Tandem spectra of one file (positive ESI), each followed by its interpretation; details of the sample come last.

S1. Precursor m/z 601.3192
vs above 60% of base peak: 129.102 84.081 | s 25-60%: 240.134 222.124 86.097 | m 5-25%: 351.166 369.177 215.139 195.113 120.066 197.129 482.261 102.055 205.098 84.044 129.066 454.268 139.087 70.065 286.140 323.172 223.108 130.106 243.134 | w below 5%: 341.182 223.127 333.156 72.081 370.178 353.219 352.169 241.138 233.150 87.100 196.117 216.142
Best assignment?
C26H45N6O10+; most likely C26H44N6O10 as [M+H]+. No structure assigned. tR 64 s.
Assigned peaks: 70.065 C4H8N+; 84.044 C4H6NO+; 84.081 C5H10N+; 86.097 C5H12N+; 102.055 C4H8NO2+; 120.066 C4H10NO3+; 129.066 C5H9N2O2+; 129.102 C6H13N2O+; 139.087 C7H11N2O+; 195.113 C10H15N2O2+; 197.129 C10H17N2O2+; 205.098 C11H13N2O2+; 215.139 C10H19N2O3+; 222.124 C11H16N3O2+; 223.108 C11H15N2O3+; 240.134 C11H18N3O3+; 243.134 C11H19N2O4+; 286.140 C12H20N3O5+; 454.268 C21H36N5O6+ (C5H9NO4 lost); 482.261 C22H36N5O7+ (C4H9NO3 lost)
Possible structures for C26H44N6O10 [M+H]+ (probability): CCC(C)C(NC(=O)C(CCC(=O)O)NC(=O)C(CCCCN)NC(=O)C1CCC(=O)N1)C(=O)NC(C(=O)O)C(C)O (in silico), p=0.12; other, p=0.88

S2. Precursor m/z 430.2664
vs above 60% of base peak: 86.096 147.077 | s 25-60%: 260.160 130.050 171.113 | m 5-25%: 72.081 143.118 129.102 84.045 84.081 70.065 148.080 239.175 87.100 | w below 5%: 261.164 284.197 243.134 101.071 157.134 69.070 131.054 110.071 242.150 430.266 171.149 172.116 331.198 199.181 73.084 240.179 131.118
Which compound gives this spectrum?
C19H36N5O6+; most likely C19H35N5O6 as [M+H]+. No structure assigned. tR 66 s.
Assigned peaks: 70.065 C4H8N+; 72.081 C4H10N+; 84.045 C4H6NO+; 84.081 C5H10N+; 86.096 C5H12N+; 129.102 C6H13N2O+; 130.050 C5H8NO3+; 143.118 C7H15N2O+; 147.077 C5H11N2O3+; 171.113 C8H15N2O2+; 239.175 C13H23N2O2+ (C6H13N3O4 lost); 260.160 C11H22N3O4+ (C8H14N2O2 lost); 284.197 C14H26N3O3+ (C5H10N2O3 lost); 430.266 C19H36N5O6+ precursor
Possible structures for C19H35N5O6 [M+H]+ (probability): CC(C)CC(NC(=O)C(NC(=O)C(C)N)C(C)C)C(=O)NC(CCC(N)=O)C(=O)O (in silico), p=0.09; CCC(C)C(NC(=O)C(NC(=O)C(C)N)C(C)C)C(=O)NC(CCC(N)=O)C(=O)O (in silico), p=0.03; other, p=0.88

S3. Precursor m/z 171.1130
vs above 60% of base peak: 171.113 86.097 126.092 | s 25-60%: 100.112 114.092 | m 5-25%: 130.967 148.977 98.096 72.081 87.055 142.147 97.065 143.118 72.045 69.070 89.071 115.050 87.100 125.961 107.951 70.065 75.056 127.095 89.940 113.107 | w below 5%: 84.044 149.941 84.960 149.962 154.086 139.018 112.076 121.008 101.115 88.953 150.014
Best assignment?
C8H15N2O2+; most likely C8H14N2O2 as [M+H]+. No structure assigned. tR 66 s.
Assigned peaks: 69.070 C5H9+ (C3H6N2O2 lost); 70.065 C4H8N+ (C4H7NO2 lost); 72.045 C3H6NO+ (C5H9NO lost); 72.081 C4H10N+ (C4H5NO2 lost); 75.056 C2H7N2O+ (C6H8O lost); 84.044 C4H6NO+ (C4H9NO lost); 86.097 C5H12N+ (C3H3NO2 lost); 87.055 C3H7N2O+ (C5H8O lost); 89.071 C3H9N2O+ (C5H6O lost); 97.065 C6H9O+ (C2H6N2O lost); 98.096 C6H12N+ (C2H3NO2 lost); 100.112 C6H14N+ (C2HNO2 lost); 112.076 C6H10NO+ (C2H5NO lost); 113.107 C6H13N2+ (C2H2O2 lost); 114.092 C6H12NO+ (C2H3NO lost); 115.050 C4H7N2O2+ (C4H8 lost); 126.092 C7H12NO+ (CH3NO lost); 143.118 C7H15N2O+ (CO lost); 154.086 C8H12NO2+ (NH3 lost); 171.113 C8H15N2O2+ precursor
Possible structures for C8H14N2O2 [M+H]+ (probability): 3-(2-methylpropyl)piperazine-2,5-dione, CC(C)CC1NC(=O)CNC1=O, p=0.07; CCC(C)C1NC(=O)CNC1=O, p=0.03; other, p=0.90

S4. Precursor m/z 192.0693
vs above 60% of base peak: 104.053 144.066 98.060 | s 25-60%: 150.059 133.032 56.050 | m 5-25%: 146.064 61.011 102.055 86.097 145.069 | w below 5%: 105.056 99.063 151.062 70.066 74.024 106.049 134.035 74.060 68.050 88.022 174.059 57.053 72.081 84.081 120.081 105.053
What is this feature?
Putatively N-acetyl-dl-methionine (C7H13NO3S, [M+H]+): C(C)(=O)NC(CCSC)C(=O)O The isomer CCCC(=O)NC(CS)C(=O)O fits about as well. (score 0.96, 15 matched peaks). tR 67 s.
Assigned peaks: 56.050 C3H6N+ (C4H8O3S lost); 61.011 C2H5S+ (C5H9NO3 lost); 74.024 C2H4NO2+ (C5H10OS lost); 98.060 C5H8NO+ (C2H6O2S lost); 102.055 C4H8NO2+ (C3H6OS lost); 104.053 C4H10NS+ (C3H4O3 lost); 133.032 C5H9O2S+ (C2H5NO lost); 144.066 C6H10NO3+ (CH4S lost); 146.064 C6H12NOS+ (CH2O2 lost); 150.059 C5H12NO2S+ (C2H2O lost); 174.059 C7H12NO2S+ (H2O lost)

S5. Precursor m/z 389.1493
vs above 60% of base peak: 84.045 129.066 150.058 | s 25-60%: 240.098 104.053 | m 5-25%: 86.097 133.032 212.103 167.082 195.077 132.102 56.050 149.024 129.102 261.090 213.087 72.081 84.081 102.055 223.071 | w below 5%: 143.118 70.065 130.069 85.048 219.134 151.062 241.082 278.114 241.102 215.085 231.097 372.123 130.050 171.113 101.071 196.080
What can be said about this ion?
C15H25N4O6S+; most likely C15H24N4O6S as [M+H]+. No structure assigned. tR 70 s.
Assigned peaks: 56.050 C3H6N+; 70.065 C4H8N+; 72.081 C4H10N+; 84.045 C4H6NO+; 84.081 C5H10N+; 86.097 C5H12N+; 102.055 C4H8NO2+; 104.053 C4H10NS+; 129.066 C5H9N2O2+; 129.102 C6H13N2O+; 132.102 C6H14NO2+; 133.032 C5H9O2S+; 143.118 C7H15N2O+; 149.024 C8H5O3+; 150.058 C5H12NO2S+; 167.082 C8H11N2O2+; 195.077 C9H11N2O3+ (C6H14N2O3S lost); 212.103 C9H14N3O3+ (C6H11NO3S lost); 213.087 C9H13N2O4+ (C6H12N2O2S lost); 223.071 C10H11N2O4+ (C5H14N2O2S lost); 240.098 C10H14N3O4+ (C5H11NO2S lost); 261.090 C10H17N2O4S+ (C5H8N2O2 lost)
Possible structures for C15H24N4O6S [M+H]+ (probability): CSCCC(NC(=O)C(CCC(N)=O)NC(=O)C1CCC(=O)N1)C(=O)O (in silico), p=0.21; other, p=0.79

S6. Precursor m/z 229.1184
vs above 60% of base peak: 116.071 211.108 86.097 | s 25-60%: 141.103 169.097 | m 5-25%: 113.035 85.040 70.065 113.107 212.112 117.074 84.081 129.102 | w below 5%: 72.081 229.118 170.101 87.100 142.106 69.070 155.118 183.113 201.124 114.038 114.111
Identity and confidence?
C10H17N2O4+; most likely C10H16N2O4 as [M+H]+. No structure assigned. tR 75 s.
Assigned peaks: 70.065 C4H8N+ (C6H9NO4 lost); 72.081 C4H10N+ (C6H7NO4 lost); 84.081 C5H10N+ (C5H7NO4 lost); 85.040 C3H5N2O+ (C7H12O3 lost); 86.097 C5H12N+ (C5H5NO4 lost); 113.035 C4H5N2O2+ (C6H12O2 lost); 113.107 C6H13N2+ (C4H4O4 lost); 116.071 C5H10NO2+ (C5H7NO2 lost); 129.102 C6H13N2O+ (C4H4O3 lost); 141.103 C7H13N2O+ (C3H4O3 lost); 169.097 C8H13N2O2+ (C2H4O2 lost); 211.108 C10H15N2O3+ (H2O lost); 229.118 C10H17N2O4+ precursor
Possible structures for C10H16N2O4 [M+H]+ (probability): CC(C)CC1NC(=O)C(CC(=O)O)NC1=O, p=0.17; 2-(5-butan-2-yl-3,6-dioxopiperazin-2-yl)acetic acid, CCC(C)C1NC(=O)C(CC(=O)O)NC1=O (in silico), p=0.04; other, p=0.79

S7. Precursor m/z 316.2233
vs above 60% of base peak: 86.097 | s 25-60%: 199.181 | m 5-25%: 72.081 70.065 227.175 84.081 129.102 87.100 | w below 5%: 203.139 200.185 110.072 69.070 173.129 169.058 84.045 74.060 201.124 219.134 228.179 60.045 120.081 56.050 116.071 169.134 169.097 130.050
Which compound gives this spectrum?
C15H30N3O4+; most likely C15H29N3O4 as [M+H]+. No structure assigned. tR 79 s.
Assigned peaks: 70.065 C4H8N+; 72.081 C4H10N+; 84.081 C5H10N+; 86.097 C5H12N+; 129.102 C6H13N2O+ (C9H17NO3 lost); 199.181 C11H23N2O+ (C4H7NO3 lost); 203.139 C9H19N2O3+ (C6H11NO lost); 227.175 C12H23N2O2+ (C3H7NO2 lost)

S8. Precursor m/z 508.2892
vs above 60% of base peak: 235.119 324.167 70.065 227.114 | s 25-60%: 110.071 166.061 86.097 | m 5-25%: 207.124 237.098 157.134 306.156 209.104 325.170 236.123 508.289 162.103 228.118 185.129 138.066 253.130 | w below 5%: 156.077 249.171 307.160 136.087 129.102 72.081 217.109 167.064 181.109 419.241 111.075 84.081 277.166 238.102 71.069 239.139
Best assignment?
C23H38N7O6+; most likely C23H37N7O6 as [M+H]+. No structure assigned. tR 79 s.
Assigned peaks: 70.065 C4H8N+; 86.097 C5H12N+; 110.071 C5H8N3+; 138.066 C6H8N3O+; 156.077 C6H10N3O2+; 157.134 C8H17N2O+; 162.103 C9H12N3+; 166.061 C7H8N3O2+; 185.129 C9H17N2O2+; 207.124 C10H15N4O+; 209.104 C9H13N4O2+; 227.114 C9H15N4O3+; 237.098 C10H13N4O3+; 253.130 C11H17N4O3+; 306.156 C14H20N5O3+; 324.167 C14H22N5O4+ (C9H16N2O2 lost); 508.289 C23H38N7O6+ precursor
Possible structures for C23H37N7O6 [M+H]+ (probability): CC(C)CC(NC(=O)C(C)N)C(=O)N1CCCC1C(=O)NC(Cc1c[nH]cn1)C(=O)NC(C)C(=O)O, p=0.28; CCC(C)C(NC(=O)C(C)N)C(=O)N1CCCC1C(=O)NC(Cc1cnc[nH]1)C(=O)NC(C)C(=O)O (in silico), p=0.08; other, p=0.64

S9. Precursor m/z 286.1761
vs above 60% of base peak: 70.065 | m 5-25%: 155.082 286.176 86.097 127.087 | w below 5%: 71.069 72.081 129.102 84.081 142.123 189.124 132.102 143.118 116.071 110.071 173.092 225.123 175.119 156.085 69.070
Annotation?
C13H24N3O4+; most likely C13H23N3O4 as [M+H]+. No structure assigned. tR 81 s.
Assigned peaks: 70.065 C4H8N+; 72.081 C4H10N+; 86.097 C5H12N+; 127.087 C6H11N2O+ (C7H13NO3 lost); 155.082 C7H11N2O2+ (C6H13NO2 lost); 286.176 C13H24N3O4+ precursor
Possible structures for C13H23N3O4 [M+H]+ (probability): Gly-Pro-Ile, CCC(C)C(NC(=O)C1CCCN1C(=O)CN)C(=O)O, p=0.16; Gly-Pro-Leu, CC(C)CC(NC(=O)C1CCCN1C(=O)CN)C(=O)O, p=0.10; other, p=0.74

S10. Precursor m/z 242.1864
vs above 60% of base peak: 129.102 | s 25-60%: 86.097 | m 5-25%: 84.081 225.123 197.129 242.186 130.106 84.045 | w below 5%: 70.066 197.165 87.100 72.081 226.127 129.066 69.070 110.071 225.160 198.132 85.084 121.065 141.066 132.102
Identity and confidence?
The ion is C12H24N3O2+. tR 82 s.
Assigned peaks: 70.066 C4H8N+ (C8H16N2O2 lost); 84.045 C4H6NO+ (C8H18N2O lost); 84.081 C5H10N+ (C7H14N2O2 lost); 86.097 C5H12N+ (C7H12N2O2 lost); 129.102 C6H13N2O+ (C6H11NO lost); 197.129 C10H17N2O2+ (C2H7N lost); 242.186 C12H24N3O2+ precursor
Possible structures (probability): isoleucyl-lysine, CCC(C)C(N)C(=O)NC(CCCCN)C(=O)O as [M+H-H2O]+, p=0.09; 3-(4-aminobutyl)-6-(2-methylpropyl)piperazine-2,5-dione, CC(C)CC1NC(=O)C(CCCCN)NC1=O as [M+H]+, p=0.08; other, p=0.83

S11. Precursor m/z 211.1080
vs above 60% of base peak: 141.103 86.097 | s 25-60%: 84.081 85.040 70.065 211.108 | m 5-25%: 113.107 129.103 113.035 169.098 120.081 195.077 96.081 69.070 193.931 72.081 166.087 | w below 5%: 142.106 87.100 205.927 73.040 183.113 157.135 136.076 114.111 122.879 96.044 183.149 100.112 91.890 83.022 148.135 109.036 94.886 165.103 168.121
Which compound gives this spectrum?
Best ion formula, uncertain: C10H15N2O3+. tR 82 s.
Assigned peaks: 69.070 C5H9+ (C5H6N2O3 lost); 70.065 C4H8N+ (C6H7NO3 lost); 72.081 C4H10N+ (C6H5NO3 lost); 73.040 C2H5N2O+ (C8H10O2 lost); 84.081 C5H10N+ (C5H5NO3 lost); 85.040 C3H5N2O+ (C7H10O2 lost); 86.097 C5H12N+ (C5H3NO3 lost); 96.081 C6H10N+ (C4H5NO3 lost); 113.035 C4H5N2O2+ (C6H10O lost); 113.107 C6H13N2+ (C4H2O3 lost); 120.081 C8H10N+ (C2H5NO3 lost); 129.103 C6H13N2O+ (C4H2O2 lost); 136.076 C8H10NO+ (C2H5NO2 lost); 141.103 C7H13N2O+ (C3H2O2 lost); 166.087 C9H12NO2+ (CH3NO lost); 169.098 C8H13N2O2+ (C2H2O lost); 183.113 C9H15N2O2+ (CO lost); 195.077 C9H11N2O3+ (CH4 lost); 211.108 C10H15N2O3+ precursor

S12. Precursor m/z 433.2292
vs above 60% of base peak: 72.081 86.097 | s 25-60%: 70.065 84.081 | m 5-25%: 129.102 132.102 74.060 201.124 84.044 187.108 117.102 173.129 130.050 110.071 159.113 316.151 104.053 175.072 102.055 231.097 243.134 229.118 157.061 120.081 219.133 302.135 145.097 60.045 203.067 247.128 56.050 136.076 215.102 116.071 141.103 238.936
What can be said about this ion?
C18H33N4O8+; most likely C18H32N4O8 as [M+H]+. No structure assigned. tR 91 s.
Assigned peaks: 56.050 C3H6N+; 60.045 C2H6NO+; 70.065 C4H8N+; 72.081 C4H10N+; 74.060 C3H8NO+; 84.044 C4H6NO+; 84.081 C5H10N+; 86.097 C5H12N+; 102.055 C4H8NO2+; 110.071 C5H8N3+; 116.071 C5H10NO2+; 117.102 C5H13N2O+; 120.081 C8H10N+; 129.102 C6H13N2O+; 130.050 C5H8NO3+; 132.102 C6H14NO2+; 136.076 C8H10NO+; 141.103 C7H13N2O+; 145.097 C6H13N2O2+; 157.061 C6H9N2O3+; 159.113 C7H15N2O2+; 173.129 C8H17N2O2+; 175.072 C6H11N2O4+; 187.108 C8H15N2O3+; 201.124 C9H17N2O3+; 203.067 C7H11N2O5+; 215.102 C9H15N2O4+; 219.133 C9H19N2O4+; 229.118 C10H17N2O4+; 231.097 C9H15N2O5+; 243.134 C11H19N2O4+ (C7H14N2O4 lost); 247.128 C10H19N2O5+ (C8H14N2O3 lost); 302.135 C12H20N3O6+ (C6H13NO2 lost); 316.151 C13H22N3O6+ (C5H11NO2 lost)

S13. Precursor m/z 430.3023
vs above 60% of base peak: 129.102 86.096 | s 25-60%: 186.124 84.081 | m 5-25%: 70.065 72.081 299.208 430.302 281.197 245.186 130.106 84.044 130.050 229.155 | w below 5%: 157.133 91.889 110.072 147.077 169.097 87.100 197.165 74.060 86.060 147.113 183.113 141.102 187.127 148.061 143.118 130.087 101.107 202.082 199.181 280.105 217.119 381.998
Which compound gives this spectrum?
C20H40N5O5+; most likely C20H39N5O5 as [M+H]+. No structure assigned. tR 95 s.
Assigned peaks: 70.065 C4H8N+; 72.081 C4H10N+; 84.044 C4H6NO+; 84.081 C5H10N+; 86.096 C5H12N+; 110.072 C5H8N3+; 129.102 C6H13N2O+; 130.050 C5H8NO3+; 147.077 C5H11N2O3+; 157.133 C8H17N2O+; 169.097 C8H13N2O2+; 186.124 C8H16N3O2+; 229.155 C11H21N2O3+; 245.186 C12H25N2O3+ (C8H15N3O2 lost); 281.197 C14H25N4O2+ (C6H15NO3 lost); 299.208 C14H27N4O3+ (C6H13NO2 lost); 430.302 C20H40N5O5+ precursor

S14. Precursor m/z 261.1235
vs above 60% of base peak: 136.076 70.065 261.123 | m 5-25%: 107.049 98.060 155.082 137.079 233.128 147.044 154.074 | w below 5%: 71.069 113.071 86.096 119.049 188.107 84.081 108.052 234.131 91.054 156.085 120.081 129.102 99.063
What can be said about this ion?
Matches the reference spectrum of cyclo(tyrosyl-prolyl). Formula C14H16N2O3, ion [M+H]+, structure O=C1C(Cc2ccc(O)cc2)N=C(O)C2CCCN12. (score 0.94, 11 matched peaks). tR 100 s.
Assigned peaks: 70.065 C4H8N+ pyrrolinium (proline/pyrrolidine immonium); 98.060 C5H8NO+ (C9H9NO2 lost); 107.049 C7H7O+ hydroxybenzyl; 113.071 C5H9N2O+ (C9H8O2 lost); 119.049 C8H7O+ (C6H10N2O2 lost); 136.076 C8H10NO+ tyrosine immonium; 147.044 C9H7O2+ (C5H10N2O lost); 155.082 C7H11N2O2+ (*C1N=C(O)C2CCCN2C1=O); 188.107 C12H14NO+ (C2H3NO2 lost); 233.128 C13H17N2O2+ (CO lost); 261.123 C14H17N2O3+ precursor

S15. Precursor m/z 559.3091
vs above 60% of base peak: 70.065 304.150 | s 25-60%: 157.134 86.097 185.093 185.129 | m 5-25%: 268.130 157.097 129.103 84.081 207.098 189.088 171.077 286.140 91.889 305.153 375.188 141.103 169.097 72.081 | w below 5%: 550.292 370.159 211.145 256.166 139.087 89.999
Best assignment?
C24H43N6O9+; most likely C24H42N6O9 as [M+H]+. No structure assigned. Likely class: Polypeptides. tR 101 s.
Assigned peaks: 70.065 C4H8N+; 72.081 C4H10N+; 84.081 C5H10N+; 86.097 C5H12N+; 129.103 C6H13N2O+; 139.087 C7H11N2O+; 141.103 C7H13N2O+; 157.097 C7H13N2O2+; 157.134 C8H17N2O+; 169.097 C8H13N2O2+; 171.077 C7H11N2O3+; 185.093 C8H13N2O3+; 185.129 C9H17N2O2+; 207.098 C7H15N2O5+; 211.145 C11H19N2O2+; 256.166 C12H22N3O3+; 268.130 C12H18N3O4+; 286.140 C12H20N3O5+; 304.150 C12H22N3O6+; 370.159 C11H24N5O9+ (C13H19N lost); 375.188 C15H27N4O7+ (C9H16N2O2 lost)

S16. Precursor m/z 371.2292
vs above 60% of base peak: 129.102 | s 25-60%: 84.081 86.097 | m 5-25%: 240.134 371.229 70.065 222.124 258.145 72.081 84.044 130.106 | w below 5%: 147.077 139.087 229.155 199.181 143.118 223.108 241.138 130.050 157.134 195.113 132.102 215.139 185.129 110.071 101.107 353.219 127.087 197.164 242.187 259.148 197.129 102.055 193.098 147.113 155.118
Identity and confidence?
The ion is C17H31N4O5+. tR 103 s.
Assigned peaks: 70.065 C4H8N+; 72.081 C4H10N+; 84.044 C4H6NO+; 84.081 C5H10N+; 86.097 C5H12N+; 129.102 C6H13N2O+; 222.124 C11H16N3O2+ (C6H15NO3 lost); 240.134 C11H18N3O3+ (C6H13NO2 lost); 258.145 C11H20N3O4+ (C6H11NO lost); 371.229 C17H31N4O5+ precursor
Possible structures (probability): Glu-Lys-Leu, CC(C)CC(NC(=O)C(CCCCN)NC(=O)C(N)CCC(=O)O)C(=O)O as [M+H-H2O]+, p=0.06; CC(C)CC(NC(=O)C(CCCCN)NC(=O)C1CCC(=O)N1)C(=O)O as [M+H]+ (in silico), p=0.04; Glu-Lys-Ile, CCC(C)C(NC(=O)C(CCCCN)NC(=O)C(N)CCC(=O)O)C(=O)O as [M+H-H2O]+, p=0.04; other, p=0.86

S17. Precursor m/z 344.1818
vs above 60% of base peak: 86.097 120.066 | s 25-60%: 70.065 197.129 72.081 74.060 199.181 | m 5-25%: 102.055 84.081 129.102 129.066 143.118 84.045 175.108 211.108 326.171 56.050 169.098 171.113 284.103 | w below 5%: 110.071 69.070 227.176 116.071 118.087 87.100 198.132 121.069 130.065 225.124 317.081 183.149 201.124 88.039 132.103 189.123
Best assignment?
The ion is C15H26N3O6+. tR 107 s.
Assigned peaks: 56.050 C3H6N+; 69.070 C5H9+; 70.065 C4H8N+; 72.081 C4H10N+; 74.060 C3H8NO+; 84.045 C4H6NO+; 84.081 C5H10N+; 86.097 C5H12N+; 102.055 C4H8NO2+; 110.071 C5H8N3+; 116.071 C5H10NO2+; 118.087 C5H12NO2+; 120.066 C4H10NO3+; 129.066 C5H9N2O2+; 129.102 C6H13N2O+; 143.118 C7H15N2O+; 169.098 C8H13N2O2+ (C7H13NO4 lost); 171.113 C8H15N2O2+ (C7H11NO4 lost); 175.108 C7H15N2O3+ (C8H11NO3 lost); 197.129 C10H17N2O2+ (C5H9NO4 lost); 199.181 C11H23N2O+ (C4H3NO5 lost); 211.108 C10H15N2O3+ (C5H11NO3 lost); 227.176 C12H23N2O2+ (C3H3NO4 lost); 326.171 C15H24N3O5+ (H2O lost)

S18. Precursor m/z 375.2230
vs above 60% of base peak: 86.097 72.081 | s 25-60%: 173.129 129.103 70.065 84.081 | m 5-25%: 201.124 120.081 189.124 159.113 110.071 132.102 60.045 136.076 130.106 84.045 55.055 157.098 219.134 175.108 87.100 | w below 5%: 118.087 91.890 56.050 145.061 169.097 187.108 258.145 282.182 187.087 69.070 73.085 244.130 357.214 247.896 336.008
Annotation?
C16H31N4O6+; most likely C16H30N4O6 as [M+H]+. No structure assigned. tR 108 s.
Assigned peaks: 55.055 C4H7+; 56.050 C3H6N+; 60.045 C2H6NO+; 70.065 C4H8N+; 72.081 C4H10N+; 84.045 C4H6NO+; 84.081 C5H10N+; 86.097 C5H12N+; 110.071 C5H8N3+; 118.087 C5H12NO2+; 120.081 C8H10N+; 129.103 C6H13N2O+; 132.102 C6H14NO2+; 136.076 C8H10NO+; 145.061 C5H9N2O3+; 157.098 C7H13N2O2+; 159.113 C7H15N2O2+; 169.097 C8H13N2O2+; 173.129 C8H17N2O2+; 175.108 C7H15N2O3+; 187.108 C8H15N2O3+ (C8H16N2O3 lost); 189.124 C8H17N2O3+ (C8H14N2O3 lost); 201.124 C9H17N2O3+ (C7H14N2O3 lost); 219.134 C9H19N2O4+ (C7H12N2O2 lost); 258.145 C11H20N3O4+ (C5H11NO2 lost); 282.182 C14H24N3O3+ (C2H7NO3 lost)

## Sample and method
Source: Escherichia coli
Instrument: Q Exactive
Preparation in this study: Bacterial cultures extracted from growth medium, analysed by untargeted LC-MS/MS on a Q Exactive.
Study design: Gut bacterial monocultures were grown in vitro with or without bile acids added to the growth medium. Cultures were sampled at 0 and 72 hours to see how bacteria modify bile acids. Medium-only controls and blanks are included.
Run details: strain: G000008865 | Escherichia coli Nissle 1917; time: 72 h; material: bacterial culture; treatment: bile acids added
Study: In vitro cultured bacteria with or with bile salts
